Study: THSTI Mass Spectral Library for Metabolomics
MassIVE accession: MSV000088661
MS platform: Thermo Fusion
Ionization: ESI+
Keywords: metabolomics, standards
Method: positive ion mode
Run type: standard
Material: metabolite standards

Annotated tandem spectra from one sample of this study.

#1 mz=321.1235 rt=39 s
130.0649/179 <C9H8N+ loss of C10H9NO3>
142.0648/77 <C10H8N+ loss of C9H9NO3>
143.0726/292 <C10H9N+•>
158.0598/46 <C10H8NO+ loss of C9H9NO2>
160.0752/139 <C10H10NO+ loss of C9H7NO2>
188.0702/179 <C11H10NO2+ loss of C8H7NO>
260.0939/42
275.1171/1000 <C18H15N2O+ loss of CH2O2>
Result: C19H17N2O3+; most likely C19H16N2O3 as [M+H]+. No structure assigned. Estimated probability 0.95.

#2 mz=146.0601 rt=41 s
72.0806/113
90.0460/57
91.0542/804 <C7H7+ loss of C2HNO>
95.0490/141
104.0492/67 <C7H6N+ loss of C2H2O>
104.9919/89
105.0444/66
112.1117/67
117.0572/275 <C8H7N+•>
118.0649/834 <C8H8N+ loss of CO>
119.0681/65
128.0491/103 <C9H6N+ loss of H2O>
146.0597/1000 <C9H8NO+ (precursor)>
Result: The ion is C9H8NO+. Estimated probability 1.00.

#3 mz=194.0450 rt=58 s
51.0029/74
68.9241/60
71.8855/62
74.8726/63
74.8861/56
84.9129/61
92.0492/85 <C6H6N+ loss of C3H2O4>
107.0487/97 <C7H7O+ loss of C2HNO3>
120.0443/393 <C7H6NO+ loss of C2H2O3>
123.8493/53
135.0438/116 <C8H7O2+ loss of CHNO2>
148.0390/1000 <C8H6NO2+ loss of CH2O2>
172.8190/53
194.0442/99 <C9H8NO4+ (precursor)>
Result: C9H8NO4+; most likely C9H7NO4 as [M+H]+. No structure assigned. Estimated probability 0.93.
Chance of each structure for C9H7NO4 [M+H]+: 5,6-Dihydroxy-1H-indole-2-carboxylic acid, O=C(O)c1cc2cc(O)c(O)cc2[nH]1: 23% | other: 77%

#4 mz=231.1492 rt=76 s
68.0887/43
69.8849/42
73.9802/42
80.9633/42
81.0549/44
100.0754/131 <C5H10NO+ loss of C9H9N>
110.9194/41
112.8955/124
128.1723/42
144.0804/1000 <C10H10N+ loss of C4H9NO>
173.1070/55 <C11H13N2+ loss of C3H6O>
Result: C14H19N2O+; most likely C14H18N2O as [M+H]+. No structure assigned. Class: Indoles and derivatives. Estimated probability 0.98.
Chance of each structure for C14H18N2O [M+H]+: 3-[2-(1H-indol-3-yl)ethylamino]butan-2-one, CC(=O)C(C)NCCc1c[nH]c2ccccc12: 11% | 4-[2-(1H-indol-3-yl)ethylamino]butan-2-one, CC(=O)CCNCCc1c[nH]c2ccccc12: 6% | other: 83%

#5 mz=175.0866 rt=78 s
128.0493/241 <C9H6N+ loss of CH5NO>
130.0649/90 <C9H8N+ loss of CH3NO>
132.0442/63 <C8H6NO+ loss of C2H5N>
146.0597/1000 <C9H8NO+ loss of CH3N>
147.0549/57 <C8H7N2O+ loss of C2H4>
175.0862/296 <C10H11N2O+ (precursor)>
Result: C10H11N2O+; most likely C10H10N2O as [M+H]+. No structure assigned. Estimated probability 0.88.
Chance of each structure for C10H10N2O [M+H]+: spiro[1H-indole-3,3'-azetidine]-2-one, O=C1Nc2ccccc2C12CNC2: 13% | O=C1Nc2ccccc2C12CCN2 (in silico): 13% | other: 74%

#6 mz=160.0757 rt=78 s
115.0543/239 <C9H7+ loss of CH3NO>
116.0493/114 <C8H6N+ loss of C2H4O>
117.0570/230 <C8H7N+•>
118.0647/83 <C8H8N+ loss of C2H2O>
132.0442/355 <C8H6NO+ loss of C2H4>
132.0805/352 <C9H10N+ loss of CO>
142.0646/259 <C10H8N+ loss of H2O>
144.8930/57
160.0753/1000 <C10H10NO+ (precursor)>
Result: The ion is C10H10NO+. Estimated probability 1.00.

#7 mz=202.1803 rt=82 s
81.0699/45 <C6H9+ loss of C5H15NO2>
84.0807/129 <C5H10N+ tetrahydropyridinium (piperidine type)>
85.0648/127 <C5H9O+ loss of C6H15NO>
102.0913/1000 <C5H12NO+ loss of C6H12O>
202.1797/947 <C11H24NO2+ (precursor)>
Result: 4-Hydroxy-1-(2-hydroxyethyl)-2,2,6,6-tetramethylpiperidine, C11H23NO2, [M+H]+, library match (level 2). SMILES CC1(C)CC(O)CC(C)(C)N1CCO

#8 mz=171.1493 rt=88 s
67.0543/60 <C5H7+ loss of C4H12N2O>
72.0442/70 <C3H6NO+ loss of C6H13N>
72.0806/60 <C4H10N+ loss of C5H9NO>
77.9022/54
80.0491/61 <C5H6N+ loss of C4H13NO>
81.0571/94
83.0853/56 <C6H11+ loss of C3H8N2O>
94.0649/69 <C6H8N+ loss of C3H11NO>
96.0808/314 <C6H10N+ loss of C3H9NO>
113.1071/100 <C6H13N2+ loss of C3H6O>
114.0912/78 <C6H12NO+ loss of C3H7N>
115.0596/47
118.8469/53
122.0960/89 <C8H12N+ loss of CH7NO>
124.0072/55
153.1383/97 <C9H17N2+ loss of H2O>
154.1224/269 <C9H16NO+ loss of NH3>
165.1213/54
171.1488/1000 <C9H19N2O+ (precursor)>
Result: C9H19N2O+; most likely C9H18N2O as [M+H]+. No structure assigned. Estimated probability 0.75.

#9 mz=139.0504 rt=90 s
66.0337/46 <C4H4N+ loss of C2H3NO2>
68.0494/47 <C4H6N+ loss of C2HNO2>
93.0447/759 <C5H5N2+ loss of CH2O2>
95.0602/261 <C5H7N2+ loss of CO2>
97.0393/40 <C4H5N2O+ loss of C2H2O>
121.0394/1000 <C6H5N2O+ loss of H2O>
139.0499/705 <C6H7N2O2+ (precursor)>
Result: Urocanic acid, C6H6N2O2, [M+H]+, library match (level 2). SMILES O=C(O)C=Cc1c[nH]cn1

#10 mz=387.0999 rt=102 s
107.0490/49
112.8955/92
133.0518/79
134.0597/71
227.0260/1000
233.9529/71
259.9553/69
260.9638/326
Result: Unknown.

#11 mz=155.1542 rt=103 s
73.0760/569 <C3H9N2+ loss of C6H10>
79.0542/29 <C6H7+ loss of C3H12N2>
83.0856/104 <C6H11+ loss of C3H8N2>
84.9023/25
86.9258/25
96.0807/30 <C6H10N+ loss of C3H9N>
111.0220/25
114.0913/522
155.1539/1000 <C9H19N2+ (precursor)>
Result: The ion is C9H19N2+. Estimated probability 0.99.
Chance of each structure for C9H18N2 [M+H]+: N'-cyclohexyl-N,N-dimethylmethanimidamide, CN(C)C=NC1CCCCC1: 14% | N'-cyclohexylpropanimidamide, CCC(N)=NC1CCCCC1: 11% | N-cyclohexyl-N-methylethanimidamide, CC(=N)N(C)C1CCCCC1: 3% | other: 72%

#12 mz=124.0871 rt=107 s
51.9652/59
52.9696/74
83.0601/193 <C4H7N2+ loss of C2H3N>
124.0867/1000 <C6H10N3+ (precursor)>
Result: The ion is C6H10N3+. Estimated probability 0.99.

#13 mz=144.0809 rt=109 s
77.0384/9 <C6H5+ loss of C4H5N>
91.0543/84 <C7H7+ loss of C3H3N>
95.0490/23
103.0540/19 <C8H7+ loss of C2H3N>
115.0541/163 <C9H7+ loss of CH3N>
116.0619/16
117.0572/77 <C8H7N+•>
117.0697/229 <C9H9+ loss of HCN>
127.0539/26 <C10H7+ loss of NH3>
128.0493/23 <C9H6N+ loss of CH4>
128.0618/11
142.0645/14
144.0805/1000 <C10H10N+ (precursor)>
Result: The ion is C10H10N+. Estimated probability 1.00.

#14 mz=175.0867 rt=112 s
118.0650/67 <C8H8N+ loss of C2H3NO>
128.0493/243 <C9H6N+ loss of CH5NO>
130.0649/108 <C9H8N+ loss of CH3NO>
132.0442/51 <C8H6NO+ loss of C2H5N>
146.0598/1000 <C9H8NO+ loss of CH3N>
147.0549/62 <C8H7N2O+ loss of C2H4>
158.0597/60 <C10H8NO+ loss of NH3>
175.0862/264 <C10H11N2O+ (precursor)>
Result: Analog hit: 3-methyl-3,4-dihydro-1H-1,4-benzodiazepine-2,5-dione | CC1N=C(O)c2ccccc2N=C1O | [M+H]+ | delta -15.9949 | -O. Ion C10H11N2O+, neutral C10H10N2O. The link is tentative.

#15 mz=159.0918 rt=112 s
105.0698/44 <C8H9+ loss of C2H2N2>
115.0541/542 <C9H7+ loss of CH4N2>
116.0494/53 <C8H6N+ loss of C2H5N>
117.0572/479 <C8H7N+•>
130.0649/591 <C9H8N+ loss of CH3N>
131.0602/105 <C8H7N2+ loss of C2H4>
132.0806/1000 <C9H10N+ loss of HCN>
142.0649/299 <C10H8N+ loss of NH3>
159.0914/988 <C10H11N2+ (precursor)>
Result: The ion is C10H11N2+. Estimated probability 1.00.

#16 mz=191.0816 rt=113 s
59.8876/57
73.8949/65
91.0542/112 <C7H7+ loss of C3H4N2O2>
106.0649/148 <C7H8N+ loss of C3H3NO2>
110.0599/54 <C6H8NO+ loss of C4H3NO>
116.0492/225 <C8H6N+ loss of C2H5NO2>
117.0568/88
118.0649/229 <C8H8N+ loss of C2H3NO2>
120.0441/190 <C7H6NO+ loss of C3H5NO>
128.0496/75 <C9H6N+ loss of CH5NO2>
130.0648/142 <C9H8N+ loss of CH3NO2>
134.0599/319 <C8H8NO+ loss of C2H3NO>
144.0440/119 <C9H6NO+ loss of CH5NO>
145.0522/78
145.0758/129 <C9H9N2+ loss of CH2O2>
146.0597/315 <C9H8NO+ loss of CH3NO>
157.0757/108
158.0835/469
162.0547/1000 <C9H8NO2+ loss of CH3N>
163.0867/68 <C9H11N2O+ loss of CO>
173.0704/198 <C10H9N2O+ loss of H2O>
174.0549/294 <C10H8NO2+ loss of NH3>
191.0811/521 <C10H11N2O2+ (precursor)>
Result: C10H11N2O2+; most likely C10H10N2O2 as [M+H]+. No structure assigned. Estimated probability 0.79.

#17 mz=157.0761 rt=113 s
103.0540/81 <C8H7+ loss of C2H2N2>
116.0492/65 <C8H6N+ loss of C2H3N>
116.0572/29
129.0444/81 <C8H5N2+ loss of C2H4>
129.0572/32
130.0649/555 <C9H8N+ loss of HCN>
140.0493/63 <C10H6N+ loss of NH3>
157.0757/1000 <C10H9N2+ (precursor)>
Result: The ion is C10H9N2+. Estimated probability 0.96.

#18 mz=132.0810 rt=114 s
88.0754/55
90.0463/31
91.0542/164 <C7H7+ loss of C2H3N>
93.0571/46
105.0696/97 <C8H9+ loss of HCN>
115.0541/276 <C9H7+ loss of NH3>
117.0571/568 <C8H7N+•>
130.0649/90
132.0806/1000 <C9H10N+ (precursor)>
Result: The ion is C9H10N+. May be an in-source fragment. Estimated probability 1.00. May be an in-source fragment of 15.
